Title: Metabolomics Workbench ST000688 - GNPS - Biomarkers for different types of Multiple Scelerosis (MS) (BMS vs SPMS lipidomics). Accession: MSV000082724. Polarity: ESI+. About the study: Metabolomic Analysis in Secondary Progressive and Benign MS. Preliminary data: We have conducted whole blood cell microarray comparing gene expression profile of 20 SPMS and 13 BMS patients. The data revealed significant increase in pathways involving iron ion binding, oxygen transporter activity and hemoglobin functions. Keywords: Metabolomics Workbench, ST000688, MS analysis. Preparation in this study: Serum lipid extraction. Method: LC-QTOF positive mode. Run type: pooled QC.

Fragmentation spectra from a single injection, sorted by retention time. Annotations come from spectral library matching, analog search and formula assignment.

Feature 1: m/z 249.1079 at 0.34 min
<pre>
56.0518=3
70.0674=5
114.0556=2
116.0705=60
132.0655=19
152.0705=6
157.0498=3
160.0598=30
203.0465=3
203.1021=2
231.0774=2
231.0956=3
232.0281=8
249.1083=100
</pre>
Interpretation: C9H17N2O6+; most likely C9H16N2O6 as [M+H]+. No structure assigned. Likely class: Carboxylic acids and derivatives. Estimated probability 0.97.
Peak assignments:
  116.0705: C5H10NO2+
  132.0655: C5H10NO3+
  152.0705: C8H10NO2+ (CH7NO4 lost)
  157.0498: C7H9O4+ (C2H8N2O2 lost)
  160.0598: C6H10NO4+ (C3H7NO2 lost)
  231.0956: C9H15N2O5+ (H2O lost)
  249.1083: C9H17N2O6+ precursor
Possible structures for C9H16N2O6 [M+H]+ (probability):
  0.49 2-[2-[bis(carboxymethyl)amino]ethyl-methylamino]acetic acid, CN(CCN(CC(=O)O)CC(=O)O)CC(=O)O
  0.06 CC(NCCN(CC(=O)O)CC(=O)O)C(=O)O (in silico)
  0.45 not listed

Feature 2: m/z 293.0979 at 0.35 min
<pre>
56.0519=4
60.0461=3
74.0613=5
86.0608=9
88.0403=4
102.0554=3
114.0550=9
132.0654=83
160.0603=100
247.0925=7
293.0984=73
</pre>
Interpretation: Level 2: EDTA | C10H16N2O8 | [M+H]+ | O=C(O)CN(CCN(CC(=O)O)CC(=O)O)CC(=O)O.
Peak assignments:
  86.0608: C4H8NO+
  88.0403: C3H6NO2+
  102.0554: C4H8NO2+
  114.0550: C5H8NO2+
  132.0654: C5H10NO3+
  160.0603: C6H10NO4+ (piece *CCN(CC(=O)O)CC(=O)O)
  247.0925: C9H15N2O6+ (CH2O2 lost)
  293.0984: C10H17N2O8+ precursor

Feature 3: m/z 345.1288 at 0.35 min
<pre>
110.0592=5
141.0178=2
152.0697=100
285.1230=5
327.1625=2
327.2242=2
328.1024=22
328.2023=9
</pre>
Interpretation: Acetaminophen glucuronide, CC(=O)Nc1ccc(OC2OC(C(=O)O)C(O)C(O)C2O)cc1 or a close isomer (C14H17NO8, [M+NH4]+). Estimated probability 0.95.
Peak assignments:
  110.0592: C6H8NO+
  152.0697: C8H10NO2+
  328.1024: C14H18NO8+ (NH3 lost)
Possible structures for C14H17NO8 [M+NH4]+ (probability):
  0.95 Acetaminophen glucuronide, CC(=O)Nc1ccc(OC2OC(C(=O)O)C(O)C(O)C2O)cc1
  0.05 not listed

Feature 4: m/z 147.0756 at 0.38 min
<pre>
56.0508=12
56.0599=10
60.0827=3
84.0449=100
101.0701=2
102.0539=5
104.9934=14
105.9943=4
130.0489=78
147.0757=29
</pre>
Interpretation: C5H10N2O3, seen as [M+H]+. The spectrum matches Glutamine, N=C(O)CCC(N)C(=O)O (MSI level 2). (Organic acids and derivatives > Carboxylic acids and derivatives).
Peak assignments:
  84.0449: C4H6NO+ (CH5NO2 lost)
  101.0701: C4H9N2O+ (CH2O2 lost)
  102.0539: C4H8NO2+ (CH3NO lost)
  130.0489: C5H8NO3+ (NH3 lost)
  147.0757: C5H11N2O3+ precursor

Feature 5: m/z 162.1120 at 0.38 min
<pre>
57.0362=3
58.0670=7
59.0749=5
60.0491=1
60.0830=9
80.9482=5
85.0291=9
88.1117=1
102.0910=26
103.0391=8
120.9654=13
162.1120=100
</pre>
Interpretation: Ion formula C7H16NO3+; adduct and structure open. Estimated probability 1.00.
Peak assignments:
  85.0291: C4H5O2+ (C3H11NO lost)
  102.0910: C5H12NO+ (C2H4O2 lost)
  103.0391: C4H7O3+ (C3H9N lost)
  162.1120: C7H16NO3+ precursor

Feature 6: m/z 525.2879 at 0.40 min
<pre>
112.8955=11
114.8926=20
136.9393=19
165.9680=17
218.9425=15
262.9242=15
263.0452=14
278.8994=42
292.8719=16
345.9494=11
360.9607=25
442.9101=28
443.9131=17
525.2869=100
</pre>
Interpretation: Not annotated.

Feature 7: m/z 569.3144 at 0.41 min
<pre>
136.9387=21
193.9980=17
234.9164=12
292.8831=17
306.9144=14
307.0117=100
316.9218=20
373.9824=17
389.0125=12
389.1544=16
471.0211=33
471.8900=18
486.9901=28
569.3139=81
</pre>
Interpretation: No confident match or formula.

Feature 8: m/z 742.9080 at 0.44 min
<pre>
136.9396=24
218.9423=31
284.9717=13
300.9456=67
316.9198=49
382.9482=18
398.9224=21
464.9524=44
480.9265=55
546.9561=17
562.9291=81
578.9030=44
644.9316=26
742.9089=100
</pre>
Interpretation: Not annotated.

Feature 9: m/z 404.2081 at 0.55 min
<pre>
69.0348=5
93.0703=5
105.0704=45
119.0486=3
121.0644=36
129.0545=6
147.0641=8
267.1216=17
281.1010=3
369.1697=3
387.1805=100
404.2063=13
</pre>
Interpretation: C22H30NO6+; most likely C22H26O6 as [M+NH4]+. No structure assigned. Estimated probability 0.99.
Peak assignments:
  93.0703: C7H9+
  105.0704: C8H9+
  121.0644: C8H9O+
  129.0545: C6H9O3+
  147.0641: C6H11O4+
  267.1216: C14H19O5+
  387.1805: C22H27O6+ (NH3 lost)
  404.2063: C22H30NO6+ precursor
Possible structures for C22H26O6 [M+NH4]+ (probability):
  0.47 Cc1ccc(C2OC3COC(c4ccc(C)cc4)OC3C(C(O)CO)O2)cc1
  0.06 Cc1cccc(C2OC3COC(c4cccc(C)c4)OC3C(C(O)CO)O2)c1
  0.05 Cc1ccccc1C1OC2COC(c3ccccc3C)OC2C(C(O)CO)O1
  0.04 Cc1ccc(C2OCC(C3OC(c4ccc(C)cc4)OC3C(O)CO)O2)cc1
  0.38 not listed

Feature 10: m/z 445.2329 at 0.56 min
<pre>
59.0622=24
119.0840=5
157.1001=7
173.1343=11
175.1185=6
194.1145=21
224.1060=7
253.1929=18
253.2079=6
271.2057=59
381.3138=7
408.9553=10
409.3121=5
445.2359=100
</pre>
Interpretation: Ion formula C24H33N2O6+; adduct and structure open. Another ion of the same compound would help confirm this. Estimated probability 0.95.
Peak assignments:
  157.1001: C12H13+
  224.1060: C15H14NO+
  271.2057: C19H27O+
  445.2359: C24H33N2O6+ precursor

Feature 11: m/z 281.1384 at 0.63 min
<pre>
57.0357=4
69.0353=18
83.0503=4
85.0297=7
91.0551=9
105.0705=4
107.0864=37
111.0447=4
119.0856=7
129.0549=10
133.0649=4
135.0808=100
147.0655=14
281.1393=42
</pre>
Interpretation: Ion formula C15H21O5+; adduct and structure open. Estimated probability 0.99.
Peak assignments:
  91.0551: C7H7+
  105.0705: C8H9+
  107.0864: C8H11+
  119.0856: C9H11+
  129.0549: C6H9O3+
  133.0649: C9H9O+
  135.0808: C9H11O+
  147.0655: C6H11O4+
  281.1393: C15H21O5+ precursor

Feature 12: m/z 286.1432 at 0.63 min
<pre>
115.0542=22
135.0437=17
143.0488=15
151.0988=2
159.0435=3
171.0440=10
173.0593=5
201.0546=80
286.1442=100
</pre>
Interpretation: [M+H]+, C17H19NO3, O=C(C=CC=Cc1ccc2c(c1)OCO2)N1CCCCC1, Piperine [level 2]. Class: Alkaloids and derivatives.
Peak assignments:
  115.0542: C9H7+
  135.0437: C8H7O2+
  143.0488: C10H7O+
  159.0435: C10H7O2+
  171.0440: C11H7O2+
  173.0593: C11H9O2+ (piece *C=CC=Cc1ccc2c(c1)OCO2)
  201.0546: C12H9O3+ (piece *C(=O)C=CC=Cc1ccc2c(c1)OCO2)
  286.1442: C17H20NO3+ precursor

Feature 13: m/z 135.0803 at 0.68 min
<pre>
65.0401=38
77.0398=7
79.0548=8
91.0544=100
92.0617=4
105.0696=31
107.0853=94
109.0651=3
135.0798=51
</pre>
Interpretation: C9H11O+; most likely C9H10O as [M+H]+. No structure assigned. Likely class: Benzene and substituted derivatives. Estimated probability 0.97.
Peak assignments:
  79.0548: C6H7+ (C3H4O lost)
  91.0544: C7H7+ (C2H4O lost)
  105.0696: C8H9+ (CH2O lost)
  107.0853: C8H11+ (CO lost)
  135.0798: C9H11O+ precursor
Possible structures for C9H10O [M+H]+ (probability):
  0.10 3,4-Dimethylbenzaldehyde, Cc1ccc(C=O)cc1C
  0.10 2,4-Dimethylbenzaldehyde, Cc1ccc(C=O)c(C)c1
  0.80 not listed

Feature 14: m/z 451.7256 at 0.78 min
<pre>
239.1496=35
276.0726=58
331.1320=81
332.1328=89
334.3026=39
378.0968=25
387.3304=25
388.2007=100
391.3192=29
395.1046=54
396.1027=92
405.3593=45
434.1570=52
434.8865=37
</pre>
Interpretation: Not annotated.

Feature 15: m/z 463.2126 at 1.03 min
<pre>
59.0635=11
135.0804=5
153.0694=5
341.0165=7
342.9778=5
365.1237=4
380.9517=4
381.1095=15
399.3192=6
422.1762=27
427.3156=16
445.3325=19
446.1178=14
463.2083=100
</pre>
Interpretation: No confident match or formula.

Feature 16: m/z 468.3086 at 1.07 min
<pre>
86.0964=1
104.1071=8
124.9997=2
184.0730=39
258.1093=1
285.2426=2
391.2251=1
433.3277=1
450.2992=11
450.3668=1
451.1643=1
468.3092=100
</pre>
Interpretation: [M+H]+ of LPC 14:0, C22H46NO7P (rule-based lipid annotation).
Peak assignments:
  104.1071: C5H14NO+
  124.9997: C2H6O4P+
  184.0730: C5H15NO4P+
  285.2426: C17H33O3+
  450.2992: C22H45NO6P+ (H2O lost)
  468.3092: C22H47NO7P+ precursor

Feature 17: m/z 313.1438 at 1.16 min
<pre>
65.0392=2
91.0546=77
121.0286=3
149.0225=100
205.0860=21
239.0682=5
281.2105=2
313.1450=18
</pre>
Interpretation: Ion formula C19H21O4+; adduct and structure open. Likely class: Benzene and substituted derivatives. Estimated probability 1.00.
Peak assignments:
  91.0546: C7H7+
  149.0225: C8H5O3+
  205.0860: C12H13O3+
  313.1450: C19H21O4+ precursor

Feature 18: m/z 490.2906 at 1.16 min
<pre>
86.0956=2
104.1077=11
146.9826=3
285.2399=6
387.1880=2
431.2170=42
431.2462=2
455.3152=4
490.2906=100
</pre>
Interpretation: Lipid LPC 14:0 (C22H46NO7P, [M+Na]+), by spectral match. Belongs to lysophosphatidylcholine.
Peak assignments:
  86.0956: C5H12N+
  104.1077: C5H14NO+
  146.9826: C2H5NaO4P+
  387.1880: C17H33NaO6P+
  431.2170: C19H37NaO7P+ (C3H9N lost)
  490.2906: C22H46NNaO7P+ precursor

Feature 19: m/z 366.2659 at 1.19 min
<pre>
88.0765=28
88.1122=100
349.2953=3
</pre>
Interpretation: Tentative composition C21H36NO4+. Estimated probability 0.85.
Peak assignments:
  88.0765: C4H10NO+
  88.1122: C5H14N+

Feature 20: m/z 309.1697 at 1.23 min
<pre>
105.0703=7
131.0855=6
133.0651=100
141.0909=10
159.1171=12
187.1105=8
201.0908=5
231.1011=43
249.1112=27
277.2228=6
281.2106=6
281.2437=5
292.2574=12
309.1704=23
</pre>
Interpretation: C17H25O5+; most likely C17H24O5 as [M+H]+. No structure assigned. Estimated probability 0.83.
Peak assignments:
  105.0703: C8H9+
  131.0855: C10H11+
  133.0651: C9H9O+
  141.0909: C8H13O2+
  159.1171: C12H15+
  187.1105: C13H15O+
  231.1011: C14H15O3+ (C3H10O2 lost)
  249.1112: C14H17O4+ (C3H8O lost)
  309.1704: C17H25O5+ precursor

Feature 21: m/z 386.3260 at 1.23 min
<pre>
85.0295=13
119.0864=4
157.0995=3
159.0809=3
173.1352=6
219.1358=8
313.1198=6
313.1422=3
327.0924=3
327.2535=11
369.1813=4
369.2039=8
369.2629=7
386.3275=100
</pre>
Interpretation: acylcarnitine; CAR 15:0; C22H43NO4; [M+H]+.
Peak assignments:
  85.0295: C4H5O2+
  119.0864: C9H11+
  159.0809: C11H11O+
  327.2535: C19H35O4+ (C3H9N lost)
  386.3275: C22H44NO4+ precursor

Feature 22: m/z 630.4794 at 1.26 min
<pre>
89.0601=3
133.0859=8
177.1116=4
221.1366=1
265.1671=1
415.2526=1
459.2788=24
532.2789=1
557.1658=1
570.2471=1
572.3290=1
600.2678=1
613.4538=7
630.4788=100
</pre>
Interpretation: C31H68NO11+; most likely C31H64O11 as [M+NH4]+. No structure assigned. Likely class: Organooxygen compounds. Estimated probability 0.97.
Peak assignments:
  89.0601: C4H9O2+
  133.0859: C6H13O3+
  177.1116: C8H17O4+
  221.1366: C10H21O5+
  415.2526: C18H39O10+
  459.2788: C20H43O11+
  613.4538: C31H65O11+ (NH3 lost)
  630.4788: C31H68NO11+ precursor
Possible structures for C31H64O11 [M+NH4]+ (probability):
  0.22 CCCCCCCCCCCOCCOCCOCCOCCOCCOCCOCCOCCOCCOCCO
  0.10 CCCCCC(CCCCC)OCCOCCOCCOCCOCCOCCOCCOCCOCCOCCO
  0.06 CCCCCCCCCC(C)OCCOCCOCCOCCOCCOCCOCCOCCOCCOCCO (in silico)
  0.62 not listed

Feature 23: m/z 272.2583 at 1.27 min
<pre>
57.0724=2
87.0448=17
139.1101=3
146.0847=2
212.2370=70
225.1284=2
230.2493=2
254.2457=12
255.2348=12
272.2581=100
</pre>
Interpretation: C16H34NO2+; most likely C16H33NO2 as [M+H]+. No structure assigned. Estimated probability 0.97.
Peak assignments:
  87.0448: C4H7O2+
  212.2370: C14H30N+ (C2H4O2 lost)
  254.2457: C16H32NO+ (H2O lost)
  272.2581: C16H34NO2+ precursor
Possible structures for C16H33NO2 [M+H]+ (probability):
  0.13 CCCCCCCCCCCCNCCOC(C)=O (in silico)
  0.87 not listed

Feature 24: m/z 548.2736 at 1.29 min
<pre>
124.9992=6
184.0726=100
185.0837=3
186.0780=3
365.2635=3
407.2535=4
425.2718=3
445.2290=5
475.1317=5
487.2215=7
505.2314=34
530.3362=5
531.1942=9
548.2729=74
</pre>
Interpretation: Ion formula C27H44NNaO7P+; adduct and structure open. Likely class: Glycerophospholipids. Estimated probability 0.97.
Peak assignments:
  445.2290: C20H39NaO7P+
  487.2215: C25H37NaO6P+ (C2H7NO lost)
  505.2314: C25H39NaO7P+ (C2H5N lost)
  548.2729: C27H44NNaO7P+ precursor

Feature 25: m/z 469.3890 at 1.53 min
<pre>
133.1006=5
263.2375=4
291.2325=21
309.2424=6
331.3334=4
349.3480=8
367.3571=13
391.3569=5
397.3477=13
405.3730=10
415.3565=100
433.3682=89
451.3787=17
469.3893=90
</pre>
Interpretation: C28H53O5+; most likely C28H52O5 as [M+H]+. No structure assigned. Estimated probability 0.86.
Peak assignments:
  133.1006: C10H13+
  263.2375: C18H31O+
  309.2424: C19H33O3+
  331.3334: C24H43+
  349.3480: C24H45O+
  367.3571: C24H47O2+
  391.3569: C26H47O2+ (C2H6O3 lost)
  397.3477: C28H45O+ (H8O4 lost)
  405.3730: C27H49O2+ (CH2O2 + H2O lost)
  415.3565: C28H47O2+ (3 H2O lost)
  433.3682: C28H49O3+ (2 H2O lost)
  451.3787: C28H51O4+ (H2O lost)
  469.3893: C28H53O5+ precursor

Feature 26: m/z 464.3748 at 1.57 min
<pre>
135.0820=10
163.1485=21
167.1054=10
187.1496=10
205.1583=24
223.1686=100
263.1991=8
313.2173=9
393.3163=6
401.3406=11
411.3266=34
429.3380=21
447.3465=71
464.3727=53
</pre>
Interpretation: Tentative composition C28H50NO4+. Estimated probability 0.81.
Peak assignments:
  163.1485: C12H19+
  167.1054: C10H15O2+
  205.1583: C14H21O+
  223.1686: C14H23O2+
  263.1991: C17H27O2+
  393.3163: C28H41O+ (H9NO3 lost)
  401.3406: C27H45O2+ (CH5NO2 lost)
  411.3266: C28H43O2+ (2 H2O + NH3 lost)
  429.3380: C28H45O3+ (H2O + NH3 lost)
  447.3465: C28H47O4+ (NH3 lost)
  464.3727: C28H50NO4+ precursor

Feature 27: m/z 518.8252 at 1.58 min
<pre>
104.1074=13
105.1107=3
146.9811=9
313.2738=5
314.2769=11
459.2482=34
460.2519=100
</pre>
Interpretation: No confident match or formula.

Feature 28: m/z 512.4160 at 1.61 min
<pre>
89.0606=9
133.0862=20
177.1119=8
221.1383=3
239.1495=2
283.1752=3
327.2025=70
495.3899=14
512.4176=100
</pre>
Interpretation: C26H58NO8+; most likely C26H54O8 as [M+NH4]+. No structure assigned. Estimated probability 0.97.
Peak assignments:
  89.0606: C4H9O2+
  133.0862: C6H13O3+
  177.1119: C8H17O4+
  221.1383: C10H21O5+
  327.2025: C14H31O8+
  495.3899: C26H55O8+ (NH3 lost)
  512.4176: C26H58NO8+ precursor
Possible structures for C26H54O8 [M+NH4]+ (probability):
  0.18 Dodecylheptaglycol, CCCCCCCCCCCCOCCOCCOCCOCCOCCOCCOCCO
  0.07 CCCCCCCCCCC(C)OCCOCCOCCOCCOCCOCCOCCO (in silico)
  0.06 CCCCCCCC(CCCC)OCCOCCOCCOCCOCCOCCOCCO
  0.69 not listed

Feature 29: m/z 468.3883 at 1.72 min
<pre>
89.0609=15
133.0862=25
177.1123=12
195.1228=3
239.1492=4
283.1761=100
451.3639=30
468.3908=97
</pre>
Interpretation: C24H54NO7+; most likely C24H50O7 as [M+NH4]+. No structure assigned. Likely class: Organooxygen compounds. Estimated probability 0.98.
Peak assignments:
  283.1761: C12H27O7+
  451.3639: C24H51O7+ (NH3 lost)
  468.3908: C24H54NO7+ precursor
Possible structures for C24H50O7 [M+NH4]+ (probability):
  0.45 Hexaethylene glycol monododecyl ether, CCCCCCCCCCCCOCCOCCOCCOCCOCCOCCO
  0.04 CCCCCCCCCCC(C)OCCOCCOCCOCCOCCOCCO (in silico)
  0.03 CCCCCCCC(CCCC)OCCOCCOCCOCCOCCOCCO
  0.48 not listed

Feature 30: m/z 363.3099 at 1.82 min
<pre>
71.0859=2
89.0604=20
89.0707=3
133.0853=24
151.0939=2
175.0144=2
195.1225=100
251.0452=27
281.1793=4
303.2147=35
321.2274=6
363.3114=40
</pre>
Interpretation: C20H43O5+; most likely C20H42O5 as [M+H]+. No structure assigned. Likely class: Organooxygen compounds. Estimated probability 0.93.
Peak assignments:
  195.1225: C8H19O5+
  363.3114: C20H43O5+ precursor
Possible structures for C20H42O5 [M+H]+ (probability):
  0.49 3,6,9,12-Tetraoxatetracosan-1-ol, CCCCCCCCCCCCOCCOCCOCCOCCO
  0.51 not listed
